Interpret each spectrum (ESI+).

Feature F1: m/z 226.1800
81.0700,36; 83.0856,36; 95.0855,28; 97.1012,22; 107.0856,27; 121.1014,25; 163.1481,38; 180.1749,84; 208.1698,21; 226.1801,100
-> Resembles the [M+H-H2O]+ spectrum of FA 13:1;O2 (m/z 227.1642); the precursor differs by +HN -O. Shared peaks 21, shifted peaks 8. Ion formula C13H24NO2+. Probably O replaced by NH (such as acid to amide); the site is not known. The scaffold is a hypothesis. tR 3.8 min.
Peaks:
- m/z 226.1801 C13H24NO2+ (precursor)
- m/z 180.1749 C12H22N+
- m/z 163.1481 C12H19+
- m/z 121.1014 C9H13+
- m/z 107.0856 C8H11+
- m/z 97.1012 C7H13+
- m/z 95.0855 C7H11+
- m/z 83.0856 C6H11+
- m/z 81.0700 C6H9+

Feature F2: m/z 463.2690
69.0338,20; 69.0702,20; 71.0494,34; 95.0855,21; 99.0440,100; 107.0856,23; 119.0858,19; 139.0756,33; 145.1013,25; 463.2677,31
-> Composition C26H39O7+; not identified further. tR 3.6 min.
Peaks:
- m/z 463.2677 C26H39O7+ (precursor)
- m/z 145.1013 C11H13+
- m/z 139.0756 C8H11O2+
- m/z 119.0858 C9H11+
- m/z 107.0856 C8H11+
- m/z 99.0440 C5H7O2+
- m/z 95.0855 C7H11+
- m/z 71.0494 C4H7O+
- m/z 69.0702 C5H9+
- m/z 69.0338 C4H5O+

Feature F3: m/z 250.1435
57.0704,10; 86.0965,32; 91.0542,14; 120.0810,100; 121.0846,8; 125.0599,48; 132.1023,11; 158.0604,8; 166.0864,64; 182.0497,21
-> Formula C14H19NO3, ion [M+H]+. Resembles 2-pentanamido-3-phenylpropanoic acid (CCCCC(=O)NC(Cc1ccccc1)C(=O)O) but not peak for peak; possibly an isomer. tR 3.7 min.
Peaks:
- m/z 166.0864 C9H12NO2+
- m/z 132.1023 C6H14NO2+
- m/z 120.0810 C8H10N+
- m/z 91.0542 C7H7+
- m/z 86.0965 C5H12N+
- m/z 57.0704 C4H9+

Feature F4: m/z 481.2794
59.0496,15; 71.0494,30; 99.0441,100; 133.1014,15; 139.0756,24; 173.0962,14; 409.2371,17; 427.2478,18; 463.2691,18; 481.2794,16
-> Best ion formula, uncertain: C26H41O8+. tR 3.6 min.
Peaks:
- m/z 481.2794 C26H41O8+ (precursor)
- m/z 463.2691 C26H39O7+
- m/z 427.2478 C26H35O5+
- m/z 409.2371 C26H33O4+
- m/z 173.0962 C12H13O+
- m/z 139.0756 C8H11O2+
- m/z 133.1014 C10H13+
- m/z 99.0441 C5H7O2+
- m/z 71.0494 C4H7O+
- m/z 59.0496 C3H7O+

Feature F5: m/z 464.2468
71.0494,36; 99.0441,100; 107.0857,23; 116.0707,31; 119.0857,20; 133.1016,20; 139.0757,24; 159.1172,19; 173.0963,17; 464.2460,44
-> Best ion formula, uncertain: C25H38NO5S+. tR 3.6 min.
Peaks:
- m/z 464.2460 C25H38NO5S+ (precursor)
- m/z 173.0963 C12H13O+
- m/z 159.1172 C12H15+
- m/z 139.0757 C8H11O2+
- m/z 133.1016 C10H13+
- m/z 119.0857 C9H11+
- m/z 116.0707 C5H10NO2+
- m/z 107.0857 C8H11+
- m/z 99.0441 C5H7O2+
- m/z 71.0494 C4H7O+
Ranked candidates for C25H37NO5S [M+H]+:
- MCTR3, CCC=CCC=CCC(O)C(C=CC=CC=CCC=CCCC(=O)O)SCC(N)C(=O)O: 14%
- other: 86%

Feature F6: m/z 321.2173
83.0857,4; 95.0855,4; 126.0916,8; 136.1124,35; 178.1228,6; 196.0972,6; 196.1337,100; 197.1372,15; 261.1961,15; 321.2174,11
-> Best ion formula, uncertain: C18H29N2O3+. tR 3.8 min.
Peaks:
- m/z 321.2174 C18H29N2O3+ (precursor)
- m/z 261.1961 C16H25N2O+
- m/z 196.1337 C11H18NO2+
- m/z 196.0972 C10H14NO3+
- m/z 178.1228 C11H16NO+
- m/z 136.1124 C9H14N+
- m/z 126.0916 C7H12NO+
- m/z 83.0857 C6H11+

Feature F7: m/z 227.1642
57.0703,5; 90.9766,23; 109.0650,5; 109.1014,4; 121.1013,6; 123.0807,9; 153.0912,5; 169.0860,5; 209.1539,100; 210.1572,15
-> Composition C13H23O3+; not identified further. tR 3.8 min.
Peaks:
- m/z 209.1539 C13H21O2+
- m/z 169.0860 C9H13O3+
- m/z 153.0912 C9H13O2+
- m/z 123.0807 C8H11O+
- m/z 121.1013 C9H13+
- m/z 109.1014 C8H13+
- m/z 109.0650 C7H9O+
- m/z 57.0703 C4H9+

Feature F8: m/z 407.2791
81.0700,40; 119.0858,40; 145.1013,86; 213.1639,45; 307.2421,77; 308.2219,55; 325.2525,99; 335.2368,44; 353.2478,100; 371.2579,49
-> Composition C24H39O5+; not identified further. tR 3.6 min.
Peaks:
- m/z 371.2579 C24H35O3+
- m/z 353.2478 C24H33O2+
- m/z 335.2368 C24H31O+
- m/z 325.2525 C23H33O+
- m/z 307.2421 C23H31+
- m/z 213.1639 C16H21+
- m/z 145.1013 C11H13+
- m/z 119.0858 C9H11+
- m/z 81.0700 C6H9+

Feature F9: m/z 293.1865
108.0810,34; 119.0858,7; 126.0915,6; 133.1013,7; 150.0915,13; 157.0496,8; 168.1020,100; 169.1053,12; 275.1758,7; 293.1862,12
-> Composition C16H25N2O3+; not identified further. tR 3.8 min.
Peaks:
- m/z 293.1862 C16H25N2O3+ (precursor)
- m/z 275.1758 C16H23N2O2+
- m/z 168.1020 C9H14NO2+
- m/z 150.0915 C9H12NO+
- m/z 133.1013 C10H13+
- m/z 126.0915 C7H12NO+
- m/z 119.0858 C9H11+
- m/z 108.0810 C7H10N+

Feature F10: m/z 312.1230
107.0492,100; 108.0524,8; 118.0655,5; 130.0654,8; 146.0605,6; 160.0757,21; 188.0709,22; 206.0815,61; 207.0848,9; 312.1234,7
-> Ion C18H18NO4+, likely [M+H]+ of C18H17NO4; structure open. tR 3.7 min.
Peaks:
- m/z 312.1234 C18H18NO4+ (precursor)
- m/z 206.0815 C11H12NO3+
- m/z 188.0709 C11H10NO2+
- m/z 160.0757 C10H10NO+
- m/z 146.0605 C9H8NO+
- m/z 130.0654 C9H8N+
- m/z 118.0655 C8H8N+
- m/z 107.0492 C7H7O+

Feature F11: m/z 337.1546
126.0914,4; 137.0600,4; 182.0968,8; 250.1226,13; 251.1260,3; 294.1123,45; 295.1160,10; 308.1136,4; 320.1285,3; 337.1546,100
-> Ion C20H21N2O3+, likely [M+H]+ of C20H20N2O3; structure open. tR 3.8 min.
Peaks:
- m/z 337.1546 C20H21N2O3+ (precursor)
- m/z 320.1285 C20H18NO3+
- m/z 294.1123 C18H16NO3+
- m/z 250.1226 C17H16NO+
- m/z 182.0968 C13H12N+
- m/z 137.0600 C8H9O2+
- m/z 126.0914 C7H12NO+

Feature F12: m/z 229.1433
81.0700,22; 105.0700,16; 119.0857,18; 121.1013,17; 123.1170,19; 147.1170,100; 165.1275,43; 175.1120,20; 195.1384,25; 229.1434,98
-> Tentative: FA 12:2;O2 (C12H20O4, [M+H]+). tR 3.6 min.
Peaks:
- m/z 229.1434 C12H21O4+ (precursor)
- m/z 175.1120 C12H15O+
- m/z 165.1275 C11H17O+
- m/z 147.1170 C11H15+
- m/z 123.1170 C9H15+
- m/z 121.1013 C9H13+
- m/z 119.0857 C9H11+
- m/z 105.0700 C8H9+
- m/z 81.0700 C6H9+

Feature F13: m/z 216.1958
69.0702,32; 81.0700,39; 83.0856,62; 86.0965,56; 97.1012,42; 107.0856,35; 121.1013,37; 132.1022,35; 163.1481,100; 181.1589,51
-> Composition C12H26NO2+; not identified further. tR 3.6 min.
Peaks:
- m/z 181.1589 C12H21O+
- m/z 163.1481 C12H19+
- m/z 121.1013 C9H13+
- m/z 107.0856 C8H11+
- m/z 97.1012 C7H13+
- m/z 83.0856 C6H11+
- m/z 81.0700 C6H9+
- m/z 69.0702 C5H9+

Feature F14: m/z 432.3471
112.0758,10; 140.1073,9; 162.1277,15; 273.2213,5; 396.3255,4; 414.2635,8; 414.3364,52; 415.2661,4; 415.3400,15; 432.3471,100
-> Ion C27H46NO3+, likely [M+H]+ of C27H45NO3; structure open. tR 3.7 min.
Peaks:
- m/z 432.3471 C27H46NO3+ (precursor)
- m/z 414.3364 C27H44NO2+
- m/z 396.3255 C27H42NO+
- m/z 273.2213 C19H29O+
- m/z 162.1277 C11H16N+
- m/z 140.1073 C8H14NO+
- m/z 112.0758 C6H10NO+
Ranked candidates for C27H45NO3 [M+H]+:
- CC1CNC2C(C)C3C(CC4C5CCC6CC(O)CCC6(C)C5CCC43C)OC2(O)C1: 7%
- Peimine, CC1CCC2N(C1)CC1C3CC4C(CC(O)C5CC(O)CCC54C)C3CCC1C2(C)O: 4%
- other: 89%

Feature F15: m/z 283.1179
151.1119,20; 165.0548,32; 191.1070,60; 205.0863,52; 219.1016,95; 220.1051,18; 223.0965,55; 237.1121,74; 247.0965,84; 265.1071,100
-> Ion C14H19O6+, likely [M+H]+ of C14H18O6; structure open. tR 3.6 min.
Peaks:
- m/z 265.1071 C14H17O5+
- m/z 247.0965 C14H15O4+
- m/z 237.1121 C13H17O4+
- m/z 223.0965 C12H15O4+
- m/z 219.1016 C13H15O3+
- m/z 205.0863 C12H13O3+
- m/z 191.1070 C12H15O2+
- m/z 165.0548 C9H9O3+
- m/z 151.1119 C10H15O+

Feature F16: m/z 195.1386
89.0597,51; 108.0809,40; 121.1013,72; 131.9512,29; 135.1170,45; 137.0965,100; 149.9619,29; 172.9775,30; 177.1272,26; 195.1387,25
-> Composition C12H19O2+; not identified further. tR 3.6 min.
Peaks:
- m/z 195.1387 C12H19O2+ (precursor)
- m/z 177.1272 C12H17O+
- m/z 137.0965 C9H13O+
- m/z 135.1170 C10H15+
- m/z 121.1013 C9H13+

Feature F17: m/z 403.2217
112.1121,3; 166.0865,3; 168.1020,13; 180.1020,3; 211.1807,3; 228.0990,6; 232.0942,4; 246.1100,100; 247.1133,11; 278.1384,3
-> No confident match or formula. tR 3.6 min.

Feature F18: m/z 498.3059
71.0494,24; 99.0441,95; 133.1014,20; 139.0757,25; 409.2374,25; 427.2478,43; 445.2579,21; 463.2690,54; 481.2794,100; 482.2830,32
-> Ion C26H44NO8+, likely [M+NH4]+ of C26H40O8; structure open. tR 3.6 min.
Peaks:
- m/z 481.2794 C26H41O8+
- m/z 463.2690 C26H39O7+
- m/z 445.2579 C26H37O6+
- m/z 427.2478 C26H35O5+
- m/z 409.2374 C26H33O4+
- m/z 139.0757 C8H11O2+
- m/z 133.1014 C10H13+
- m/z 99.0441 C5H7O2+
- m/z 71.0494 C4H7O+

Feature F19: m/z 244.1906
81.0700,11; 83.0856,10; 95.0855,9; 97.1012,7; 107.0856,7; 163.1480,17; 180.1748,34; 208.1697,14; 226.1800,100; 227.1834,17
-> Ion C13H26NO3+, likely [M+H]+ of C13H25NO3; structure open. tR 3.8 min.
Peaks:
- m/z 226.1800 C13H24NO2+
- m/z 208.1697 C13H22NO+
- m/z 180.1748 C12H22N+
- m/z 163.1480 C12H19+
- m/z 107.0856 C8H11+
- m/z 97.1012 C7H13+
- m/z 95.0855 C7H11+
- m/z 83.0856 C6H11+
- m/z 81.0700 C6H9+
Ranked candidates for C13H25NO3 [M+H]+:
- 13-amino-13-oxotridecanoic acid, NC(=O)CCCCCCCCCCCC(=O)O (in silico): 21%
- other: 79%

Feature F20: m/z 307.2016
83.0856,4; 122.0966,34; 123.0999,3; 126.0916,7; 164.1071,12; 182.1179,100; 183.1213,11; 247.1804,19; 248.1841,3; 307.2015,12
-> Best ion formula, uncertain: C17H27N2O3+. tR 3.6 min.
Peaks:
- m/z 307.2015 C17H27N2O3+ (precursor)
- m/z 247.1804 C15H23N2O+
- m/z 182.1179 C10H16NO2+
- m/z 164.1071 C10H14NO+
- m/z 126.0916 C7H12NO+
- m/z 122.0966 C8H12N+
- m/z 83.0856 C6H11+

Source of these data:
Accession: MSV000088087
